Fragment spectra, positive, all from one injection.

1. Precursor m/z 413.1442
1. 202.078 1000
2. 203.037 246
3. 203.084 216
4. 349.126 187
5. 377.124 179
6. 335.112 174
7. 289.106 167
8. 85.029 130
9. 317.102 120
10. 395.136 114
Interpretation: Ion C19H25O10+, likely [M+H]+ of C19H24O10; structure open. It comes off at 248 s.
Peak assignments: 377.124 C19H21O8+ (2 H2O lost); 335.112 C17H19O7+ (C2H6O3 lost); 317.102 C17H17O6+ (C2H8O4 lost); 289.106 C16H17O5+; 85.029 C4H5O2+

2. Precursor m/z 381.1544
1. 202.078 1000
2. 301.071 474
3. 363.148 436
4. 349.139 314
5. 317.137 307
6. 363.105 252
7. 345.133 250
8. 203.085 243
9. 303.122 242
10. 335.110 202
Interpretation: Ion C19H25O8+, likely [M+H]+ of C19H24O8; structure open. It comes off at 249 s.
Peak assignments: 345.133 C19H21O6+ (2 H2O lost); 303.122 C17H19O5+ (C2H6O3 lost); 301.071 C16H13O6+ (C3H12O2 lost)

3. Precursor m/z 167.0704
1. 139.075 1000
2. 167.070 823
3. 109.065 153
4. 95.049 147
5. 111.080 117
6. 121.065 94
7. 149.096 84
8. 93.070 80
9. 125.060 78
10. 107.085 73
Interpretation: Composition C9H11O3+; not identified further. It comes off at 249 s.
Peak assignments: 167.070 C9H11O3+ precursor; 139.075 C8H11O2+ (CO lost); 125.060 C7H9O2+ (C2H2O lost); 121.065 C8H9O+ (CH2O2 lost); 111.080 C7H11O+ (C2O2 lost); 109.065 C7H9O+ (C2H2O2 lost); 95.049 C6H7O+ (C3H4O2 lost); 93.070 C7H9+ (C2H2O3 lost)

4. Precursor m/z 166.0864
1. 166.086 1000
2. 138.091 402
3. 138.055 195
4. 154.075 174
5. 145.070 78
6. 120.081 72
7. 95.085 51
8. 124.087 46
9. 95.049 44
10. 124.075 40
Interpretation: Ion C9H12NO2+, likely [M+H]+ of C9H11NO2; structure open. It comes off at 251 s.
Peak assignments: 166.086 C9H12NO2+ precursor; 138.091 C8H12NO+ (CO lost); 138.055 C7H8NO2+ (C2H4 lost); 124.075 C7H10NO+ (C2H2O lost); 120.081 C8H10N+ (CH2O2 lost); 95.085 C7H11+ (C2HNO2 lost); 95.049 C6H7O+ (C3H5NO lost)

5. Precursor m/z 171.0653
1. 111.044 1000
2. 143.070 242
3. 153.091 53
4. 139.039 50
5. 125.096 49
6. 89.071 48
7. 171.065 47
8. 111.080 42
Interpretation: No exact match. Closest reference: 3,4-Dihydroxymandelic acid, O=C(O)C(O)c1ccc(O)c(O)c1 ([M+H-H2O]+ 167.0339), shifted by +4.0313 (+H4). That gives C8H11O4+. Treat the relationship as a lead only. It comes off at 251 s.
Peak assignments: 171.065 C8H11O4+ precursor; 143.070 C7H11O3+ (CO lost); 139.039 C7H7O3+ (CH4O lost); 111.044 C6H7O2+ (C2H4O2 lost)

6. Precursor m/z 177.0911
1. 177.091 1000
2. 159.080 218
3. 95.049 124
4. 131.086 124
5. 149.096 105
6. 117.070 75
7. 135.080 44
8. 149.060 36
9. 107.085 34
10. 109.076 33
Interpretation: Composition C11H13O2+; not identified further. It comes off at 254 s.
Peak assignments: 177.091 C11H13O2+ precursor; 159.080 C11H11O+ (H2O lost); 149.096 C10H13O+ (CO lost); 149.060 C9H9O2+ (C2H4 lost); 135.080 C9H11O+ (C2H2O lost); 131.086 C10H11+ (CH2O2 lost); 117.070 C9H9+ (C2H4O2 lost); 107.085 C8H11+ (C3H2O2 lost); 95.049 C6H7O+ (C5H6O lost)

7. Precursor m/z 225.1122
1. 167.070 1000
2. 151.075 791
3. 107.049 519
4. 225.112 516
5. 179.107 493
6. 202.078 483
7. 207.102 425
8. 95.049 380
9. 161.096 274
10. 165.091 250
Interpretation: Composition C12H17O4+; not identified further. It comes off at 255 s.
Peak assignments: 225.112 C12H17O4+ precursor; 207.102 C12H15O3+ (H2O lost); 179.107 C11H15O2+ (CH2O2 lost); 167.070 C9H11O3+ (C3H6O lost); 165.091 C10H13O2+ (C2H4O2 lost); 161.096 C11H13O+ (CH2O2 + H2O lost); 151.075 C9H11O2+ (C3H6O2 lost); 107.049 C7H7O+; 95.049 C6H7O+

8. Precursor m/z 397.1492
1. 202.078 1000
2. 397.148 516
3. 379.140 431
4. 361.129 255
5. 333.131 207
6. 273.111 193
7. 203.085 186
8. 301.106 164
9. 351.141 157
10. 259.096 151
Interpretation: Ion C19H25O9+, likely [M+H]+ of C19H24O9; structure open. It comes off at 255 s.
Peak assignments: 397.148 C19H25O9+ precursor; 379.140 C19H23O8+ (H2O lost); 361.129 C19H21O7+ (2 H2O lost); 273.111 C16H17O4+; 259.096 C15H15O4+

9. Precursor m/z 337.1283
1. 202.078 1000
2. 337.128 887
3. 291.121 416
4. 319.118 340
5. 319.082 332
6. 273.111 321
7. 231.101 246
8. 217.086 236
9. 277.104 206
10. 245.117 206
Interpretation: Composition C17H21O7+; not identified further. It comes off at 256 s.
Peak assignments: 337.128 C17H21O7+ precursor; 319.118 C17H19O6+ (H2O lost); 273.111 C16H17O4+ (CH2O2 + H2O lost); 245.117 C15H17O3+ (C2H4O4 lost); 231.101 C14H15O3+; 217.086 C13H13O3+

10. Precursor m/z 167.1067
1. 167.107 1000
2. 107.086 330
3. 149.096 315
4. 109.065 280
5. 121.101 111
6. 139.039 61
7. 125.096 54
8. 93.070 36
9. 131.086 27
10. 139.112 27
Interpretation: Composition C10H15O2+; not identified further. It comes off at 257 s.
Peak assignments: 167.107 C10H15O2+ precursor; 149.096 C10H13O+ (H2O lost); 139.112 C9H15O+ (CO lost); 131.086 C10H11+ (2 H2O lost); 125.096 C8H13O+ (C2H2O lost); 121.101 C9H13+ (CH2O2 lost); 109.065 C7H9O+ (C3H6O lost); 107.086 C8H11+ (C2H4O2 lost); 93.070 C7H9+ (C3H6O2 lost)

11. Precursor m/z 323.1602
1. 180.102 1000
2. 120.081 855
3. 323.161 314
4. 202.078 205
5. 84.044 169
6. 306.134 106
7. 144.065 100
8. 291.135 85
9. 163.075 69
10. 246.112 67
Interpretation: Ion C16H23N2O5+, likely [M+H]+ of C16H22N2O5; structure open. Class: Carboxylic acids and derivatives. It comes off at 259 s.
Chance of each structure for C16H22N2O5 [M+H]+: COC(=O)C(N)CCC(=O)NC(Cc1ccccc1)C(=O)OC (in silico) 0.19; none of these 0.81
Peak assignments: 323.161 C16H23N2O5+ precursor; 306.134 C16H20NO5+ (NH3 lost); 291.135 C15H19N2O4+ (CH4O lost); 246.112 C14H16NO3+ (C2H7NO2 lost); 180.102 C10H14NO2+; 163.075 C10H11O2+; 144.065 C6H10NO3+; 120.081 C8H10N+; 84.044 C4H6NO+

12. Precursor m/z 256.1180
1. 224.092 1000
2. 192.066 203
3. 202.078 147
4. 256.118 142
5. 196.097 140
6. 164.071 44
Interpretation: Ion C12H18NO5+, likely [M+H]+ of C12H17NO5; structure open. It comes off at 260 s.
Chance of each structure for C12H17NO5 [M+H]+: COC(=O)CCC1(C)C=C(CC(=O)OC)NC1=O 0.08; COC(=O)C=C1CNC(=O)C1(C)CCC(=O)OC 0.06; COC(=O)CCC1C(=O)NC2(C)OC(=O)CC12C 0.04; none of these 0.82
Peak assignments: 256.118 C12H18NO5+ precursor; 224.092 C11H14NO4+ (CH4O lost); 196.097 C10H14NO3+ (C2H4O2 lost); 192.066 C10H10NO3+ (C2H8O2 lost); 164.071 C9H10NO2+ (C3H8O3 lost)

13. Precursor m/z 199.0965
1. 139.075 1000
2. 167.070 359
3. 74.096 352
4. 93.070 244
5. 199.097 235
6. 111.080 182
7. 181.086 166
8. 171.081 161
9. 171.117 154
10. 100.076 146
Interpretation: Ion C10H15O4+, likely [M+H]+ of C10H14O4; structure open. It comes off at 263 s.
Peak assignments: 199.097 C10H15O4+ precursor; 181.086 C10H13O3+ (H2O lost); 167.070 C9H11O3+ (CH4O lost); 139.075 C8H11O2+ (C2H4O2 lost); 111.080 C7H11O+ (C3H4O3 lost); 93.070 C7H9+

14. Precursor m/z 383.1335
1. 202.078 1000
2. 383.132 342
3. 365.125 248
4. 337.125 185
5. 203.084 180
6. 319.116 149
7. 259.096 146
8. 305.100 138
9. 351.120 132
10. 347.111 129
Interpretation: Ion C18H23O9+, likely [M+H]+ of C18H22O9; structure open. It comes off at 263 s.
Peak assignments: 383.132 C18H23O9+ precursor; 259.096 C15H15O4+

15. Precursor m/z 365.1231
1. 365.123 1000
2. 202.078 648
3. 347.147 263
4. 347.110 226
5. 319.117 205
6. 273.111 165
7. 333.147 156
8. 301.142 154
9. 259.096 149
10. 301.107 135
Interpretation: Composition C18H21O8+; not identified further. It comes off at 265 s.
Peak assignments: 365.123 C18H21O8+ precursor; 319.117 C17H19O6+ (CH2O2 lost); 301.107 C17H17O5+ (CH2O2 + H2O lost); 259.096 C15H15O4+

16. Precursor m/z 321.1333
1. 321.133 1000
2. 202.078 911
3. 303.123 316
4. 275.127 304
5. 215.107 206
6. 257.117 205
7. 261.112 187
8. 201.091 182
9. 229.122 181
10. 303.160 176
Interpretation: Composition C17H21O6+; not identified further. It comes off at 269 s.
Peak assignments: 321.133 C17H21O6+ precursor; 303.123 C17H19O5+ (H2O lost); 261.112 C15H17O4+ (C2H4O2 lost); 257.117 C16H17O3+ (CH2O2 + H2O lost); 229.122 C15H17O2+ (C2H4O4 lost); 215.107 C14H15O2+; 201.091 C13H13O2+

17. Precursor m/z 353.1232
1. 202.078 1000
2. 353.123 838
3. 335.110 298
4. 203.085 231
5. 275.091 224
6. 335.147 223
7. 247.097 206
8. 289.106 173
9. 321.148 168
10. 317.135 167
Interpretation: Ion C17H21O8+, likely [M+H]+ of C17H20O8; structure open. It comes off at 270 s.
Chance of each structure for C17H20O8 [M+H]+: Perenniporide d, CCc1c(OC)cc2c(c1O)C(=O)CC1(OC)OC(=O)C(O)CC21O 0.14; none of these 0.86
Peak assignments: 353.123 C17H21O8+ precursor; 289.106 C16H17O5+ (CH2O2 + H2O lost); 275.091 C15H15O5+ (C2H6O3 lost); 247.097 C14H15O4+

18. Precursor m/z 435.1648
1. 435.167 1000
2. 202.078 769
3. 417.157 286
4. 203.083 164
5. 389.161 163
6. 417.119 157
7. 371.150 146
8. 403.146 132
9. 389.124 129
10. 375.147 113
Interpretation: Composition C22H27O9+; not identified further. It comes off at 270 s.
Peak assignments: 435.167 C22H27O9+ precursor; 389.124 C20H21O8+ (C2H6O lost); 371.150 C21H23O6+ (CH2O2 + H2O lost)

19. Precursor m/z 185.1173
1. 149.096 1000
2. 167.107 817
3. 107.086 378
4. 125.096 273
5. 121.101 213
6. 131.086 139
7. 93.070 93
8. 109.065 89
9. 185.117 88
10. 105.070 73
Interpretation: Ion C10H17O3+, likely [M+H]+ of C10H16O3; structure open. It comes off at 271 s.
Chance of each structure for C10H16O3 [M+H]+: 3-isopropenyl-6-oxoheptanoic acid, C=C(C)C(CCC(C)=O)CC(=O)O 0.16; CC(=O)CCCCC1CCC(=O)O1 (in silico) 0.08; none of these 0.76
Peak assignments: 185.117 C10H17O3+ precursor; 167.107 C10H15O2+ (H2O lost); 149.096 C10H13O+ (2 H2O lost); 131.086 C10H11+ (3 H2O lost); 125.096 C8H13O+ (C2H4O2 lost); 121.101 C9H13+ (CH2O2 + H2O lost); 109.065 C7H9O+ (C3H8O2 lost); 107.086 C8H11+ (C2H6O3 lost); 105.070 C8H9+ (C2H8O3 lost); 93.070 C7H9+ (C3H8O3 lost)

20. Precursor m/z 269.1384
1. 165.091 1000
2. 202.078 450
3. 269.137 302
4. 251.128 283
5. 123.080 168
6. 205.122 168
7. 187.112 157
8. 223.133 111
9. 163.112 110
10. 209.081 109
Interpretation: Ion C14H21O5+, likely [M+H]+ of C14H20O5; structure open. It comes off at 273 s.
Peak assignments: 269.137 C14H21O5+ precursor; 251.128 C14H19O4+ (H2O lost); 223.133 C13H19O3+ (CH2O2 lost); 209.081 C11H13O4+ (C3H8O lost); 205.122 C13H17O2+ (CH2O2 + H2O lost); 187.112 C13H15O+ (CH6O4 lost); 165.091 C10H13O2+; 163.112 C11H15O+

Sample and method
Listed for the study as a whole: Synechococcus, environmental samples
Instrument: Orbitrap Exploris 480
Preparation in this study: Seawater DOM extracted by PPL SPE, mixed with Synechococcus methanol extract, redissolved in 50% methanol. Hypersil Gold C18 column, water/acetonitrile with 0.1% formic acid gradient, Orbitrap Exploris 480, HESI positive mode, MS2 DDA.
Material: marine DOM extract only
Method: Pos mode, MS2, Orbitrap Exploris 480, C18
Project: DOM Interlab Ring Trial LCMS - Lab 26
